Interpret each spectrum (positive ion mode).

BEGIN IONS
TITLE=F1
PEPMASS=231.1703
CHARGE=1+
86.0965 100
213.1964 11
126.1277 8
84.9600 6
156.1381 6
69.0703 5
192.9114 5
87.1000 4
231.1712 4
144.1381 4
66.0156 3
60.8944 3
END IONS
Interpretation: C11H23N2O3+; most likely C11H22N2O3 as [M+H]+. No structure assigned. Class: Carboxylic acids and derivatives. Observed at 0.6 min.
Fragment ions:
- 231.1712: precursor
- 156.1381: C9H18NO+ (C2H5NO2 lost)
- 126.1277: C8H16N+ (C3H7NO3 lost)
- 86.0965: C5H12N+ (C6H11NO3 lost)
- 69.0703: C5H9+ (C6H14N2O3 lost)

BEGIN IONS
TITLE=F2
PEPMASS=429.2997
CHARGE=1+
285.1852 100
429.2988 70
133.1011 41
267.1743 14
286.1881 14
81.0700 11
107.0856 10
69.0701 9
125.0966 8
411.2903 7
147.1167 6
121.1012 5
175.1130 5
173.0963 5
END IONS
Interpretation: C27H41O4+; most likely C27H40O4 as [M+H]+. No structure assigned. Observed at 6.7 min.
Fragment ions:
- 429.2988: precursor
- 411.2903: C27H39O3+ (H2O lost)
- 285.1852: C19H25O2+ (C8H16O2 lost)
- 267.1743: C19H23O+ (C8H18O3 lost)
- 173.0963: C12H13O+
- 147.1167: C11H15+
- 133.1011: C10H13+
- 125.0966: C8H13O+
- 121.1012: C9H13+
- 107.0856: C8H11+
- 81.0700: C6H9+
- 69.0701: C5H9+

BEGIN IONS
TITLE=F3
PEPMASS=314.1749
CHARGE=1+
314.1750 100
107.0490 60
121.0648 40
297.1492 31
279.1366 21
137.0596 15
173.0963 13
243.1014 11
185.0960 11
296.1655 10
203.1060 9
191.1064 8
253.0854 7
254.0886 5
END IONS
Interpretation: Composition C19H24NO3+; not identified further. Observed at 3.2 min.
Fragment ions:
- 314.1750: precursor
- 297.1492: C19H21O3+ (NH3 lost)
- 296.1655: C19H22NO2+ (H2O lost)
- 243.1014: C15H15O3+ (C4H9N lost)
- 203.1060: C13H15O2+ (C6H9NO lost)
- 191.1064: C12H15O2+ (C7H9NO lost)
- 185.0960: C13H13O+ (C6H11NO2 lost)
- 173.0963: C12H13O+ (C7H11NO2 lost)
- 137.0596: C8H9O2+ (C11H15NO lost)
- 121.0648: C8H9O+ (C11H15NO2 lost)
- 107.0490: C7H7O+

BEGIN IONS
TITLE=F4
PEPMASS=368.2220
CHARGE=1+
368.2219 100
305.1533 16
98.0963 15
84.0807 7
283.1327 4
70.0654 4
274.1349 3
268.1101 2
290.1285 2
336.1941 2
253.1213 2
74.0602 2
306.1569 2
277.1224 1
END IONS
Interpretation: Tentative composition C23H30NO3+. Observed at 4.7 min.
Fragment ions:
- 368.2219: precursor
- 305.1533: C21H21O2+ (C2H9NO lost)
- 283.1327: C18H19O3+ (C5H11N lost)
- 274.1349: C20H18O+•
- 268.1101: C17H16O3+•
- 98.0963: C6H12N+
- 84.0807: C5H10N+
- 74.0602: C3H8NO+
- 70.0654: C4H8N+

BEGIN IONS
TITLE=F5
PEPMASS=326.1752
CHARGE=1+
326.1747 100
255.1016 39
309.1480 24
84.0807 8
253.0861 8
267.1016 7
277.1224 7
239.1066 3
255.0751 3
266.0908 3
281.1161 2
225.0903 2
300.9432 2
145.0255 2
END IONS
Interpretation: Composition C20H24NO3+; not identified further. Observed at 3.7 min.
Fragment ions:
- 326.1747: precursor
- 309.1480: C20H21O3+ (NH3 lost)
- 277.1224: C19H17O2+ (CH7NO lost)
- 267.1016: C17H15O3+ (C3H9N lost)
- 255.1016: C16H15O3+ (C4H9N lost)
- 253.0861: C16H13O3+ (C4H11N lost)
- 239.1066: C16H15O2+ (C4H9NO lost)
- 225.0903: C15H13O2+ (C5H11NO lost)
- 84.0807: C5H10N+

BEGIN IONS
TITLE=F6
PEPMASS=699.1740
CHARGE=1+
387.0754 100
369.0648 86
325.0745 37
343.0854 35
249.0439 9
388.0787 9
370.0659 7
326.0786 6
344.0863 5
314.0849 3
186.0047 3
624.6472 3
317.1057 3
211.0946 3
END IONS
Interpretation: Ion C23H35ClF3N4O15+; neutral C23H34ClF3N4O15, RDBE 7; structure open. Observed at 3.4 min.

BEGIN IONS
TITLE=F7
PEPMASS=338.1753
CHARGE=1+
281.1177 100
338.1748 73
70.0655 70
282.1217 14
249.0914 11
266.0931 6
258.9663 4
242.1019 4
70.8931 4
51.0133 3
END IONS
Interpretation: Tentative composition C21H24NO3+. Observed at 4.3 min.
Fragment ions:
- 338.1748: precursor
- 281.1177: C18H17O3+ (C3H7N lost)
- 249.0914: C17H13O2+ (C4H11NO lost)
- 70.0655: C4H8N+

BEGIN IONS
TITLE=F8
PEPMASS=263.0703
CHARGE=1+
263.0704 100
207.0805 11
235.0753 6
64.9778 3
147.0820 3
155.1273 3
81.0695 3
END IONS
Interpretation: Composition C17H11O3+; not identified further. Observed at 3.7 min.
Fragment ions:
- 263.0704: precursor
- 235.0753: C16H11O2+ (CO lost)
- 207.0805: C15H11O+ (C2O2 lost)

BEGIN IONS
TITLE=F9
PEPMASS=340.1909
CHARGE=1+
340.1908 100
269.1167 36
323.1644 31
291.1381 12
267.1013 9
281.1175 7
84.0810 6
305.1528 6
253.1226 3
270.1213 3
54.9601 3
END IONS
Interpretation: Composition C21H26NO3+; not identified further. Observed at 4.3 min.
Fragment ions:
- 340.1908: precursor
- 323.1644: C21H23O3+ (NH3 lost)
- 305.1528: C21H21O2+ (H2O + NH3 lost)
- 291.1381: C20H19O2+ (CH7NO lost)
- 281.1175: C18H17O3+ (C3H9N lost)
- 269.1167: C17H17O3+ (C4H9N lost)
- 267.1013: C17H15O3+ (C4H11N lost)
- 253.1226: C17H17O2+ (C4H9NO lost)
- 84.0810: C5H10N+

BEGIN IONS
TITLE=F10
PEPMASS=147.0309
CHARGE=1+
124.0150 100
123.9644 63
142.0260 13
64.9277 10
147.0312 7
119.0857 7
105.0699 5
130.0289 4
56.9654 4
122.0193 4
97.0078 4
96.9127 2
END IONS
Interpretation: No confident match or formula. Observed at 7.3 min.

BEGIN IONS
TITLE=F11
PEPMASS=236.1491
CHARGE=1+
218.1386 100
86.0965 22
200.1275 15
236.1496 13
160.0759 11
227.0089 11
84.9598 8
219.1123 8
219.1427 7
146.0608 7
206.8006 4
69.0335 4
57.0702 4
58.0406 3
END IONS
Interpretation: C10H22NO5+; most likely C10H21NO5 as [M+H]+. No structure assigned. Class: Organooxygen compounds. Observed at 0.4 min.
Fragment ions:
- 236.1496: precursor
- 218.1386: C10H20NO4+ (H2O lost)
- 200.1275: C10H18NO3+ (2 H2O lost)
- 86.0965: C5H12N+ (C5H10O5 lost)

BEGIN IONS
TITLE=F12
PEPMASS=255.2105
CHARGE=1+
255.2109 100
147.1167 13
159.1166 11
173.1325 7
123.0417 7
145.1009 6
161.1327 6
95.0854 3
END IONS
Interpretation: Composition C19H27+; not identified further. Observed at 8.3 min.
Fragment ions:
- 255.2109: precursor
- 173.1325: C13H17+ (C6H10 lost)
- 161.1327: C12H17+ (C7H10 lost)
- 159.1166: C12H15+ (C7H12 lost)
- 147.1167: C11H15+ (C8H12 lost)
- 145.1009: C11H13+ (C8H14 lost)
- 95.0854: C7H11+ (C12H16 lost)

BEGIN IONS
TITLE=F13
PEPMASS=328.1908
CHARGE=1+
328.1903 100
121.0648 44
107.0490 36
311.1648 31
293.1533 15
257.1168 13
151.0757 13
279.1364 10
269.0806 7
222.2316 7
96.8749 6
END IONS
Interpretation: Composition C20H26NO3+; not identified further. Observed at 3.7 min.
Fragment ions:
- 328.1903: precursor
- 311.1648: C20H23O3+ (NH3 lost)
- 293.1533: C20H21O2+ (H2O + NH3 lost)
- 257.1168: C16H17O3+ (C4H9N lost)
- 151.0757: C9H11O2+ (C11H15NO lost)
- 121.0648: C8H9O+
- 107.0490: C7H7O+

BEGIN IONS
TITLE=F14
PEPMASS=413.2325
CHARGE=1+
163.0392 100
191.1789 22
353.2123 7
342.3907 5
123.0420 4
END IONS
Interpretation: Composition C25H33O5+; not identified further. Observed at 7.0 min.
Fragment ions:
- 191.1789: C14H23+
- 163.0392: C9H7O3+

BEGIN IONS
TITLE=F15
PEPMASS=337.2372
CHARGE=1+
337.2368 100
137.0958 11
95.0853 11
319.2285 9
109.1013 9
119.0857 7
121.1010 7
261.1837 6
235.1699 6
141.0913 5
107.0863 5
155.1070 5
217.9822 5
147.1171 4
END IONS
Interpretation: Composition C20H33O4+; not identified further. Observed at 3.8 min.
Fragment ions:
- 337.2368: precursor
- 235.1699: C15H23O2+ (C5H10O2 lost)
- 155.1070: C9H15O2+ (C11H18O2 lost)
- 147.1171: C11H15+ (C9H18O4 lost)
- 141.0913: C8H13O2+ (C12H20O2 lost)
- 137.0958: C9H13O+
- 121.1010: C9H13+
- 119.0857: C9H11+
- 109.1013: C8H13+
- 107.0863: C8H11+
- 95.0853: C7H11+

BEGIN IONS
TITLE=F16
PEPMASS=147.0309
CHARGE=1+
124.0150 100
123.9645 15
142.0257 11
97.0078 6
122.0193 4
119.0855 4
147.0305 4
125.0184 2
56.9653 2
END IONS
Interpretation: Unassigned. Observed at 6.7 min.

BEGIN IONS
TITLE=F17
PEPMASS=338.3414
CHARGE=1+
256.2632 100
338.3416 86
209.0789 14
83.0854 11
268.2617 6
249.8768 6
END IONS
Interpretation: Composition C22H44NO+; not identified further. Observed at 8.8 min.
Fragment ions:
- 338.3416: precursor
- 256.2632: C16H34NO+ (C6H10 lost)
- 83.0854: C6H11+
Structure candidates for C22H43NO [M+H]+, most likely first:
- N-cyclohexylhexadecanamide, CCCCCCCCCCCCCCCC(=O)NC1CCCCC1, p=0.35
- none of these, p=0.65

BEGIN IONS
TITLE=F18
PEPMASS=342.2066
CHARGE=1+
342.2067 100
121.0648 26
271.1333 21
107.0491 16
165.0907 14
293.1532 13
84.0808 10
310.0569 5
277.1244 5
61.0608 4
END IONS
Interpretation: Composition C21H28NO3+; not identified further. Observed at 4.1 min.
Fragment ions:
- 342.2067: precursor
- 293.1532: C20H21O2+ (CH7NO lost)
- 271.1333: C17H19O3+ (C4H9N lost)
- 165.0907: C10H13O2+ (C11H15NO lost)
- 121.0648: C8H9O+
- 107.0491: C7H7O+
- 84.0808: C5H10N+

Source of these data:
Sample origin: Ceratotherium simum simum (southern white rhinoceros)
Instrument: Q Exactive
Study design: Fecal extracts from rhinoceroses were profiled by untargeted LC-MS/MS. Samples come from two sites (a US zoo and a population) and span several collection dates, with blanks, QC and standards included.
Sex: female
Material: feces
Method: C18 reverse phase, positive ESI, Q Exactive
Extract: methanol-water (1:1)
Health: healthy
Data set: SD Zoo - Rhino fecal samples 2019
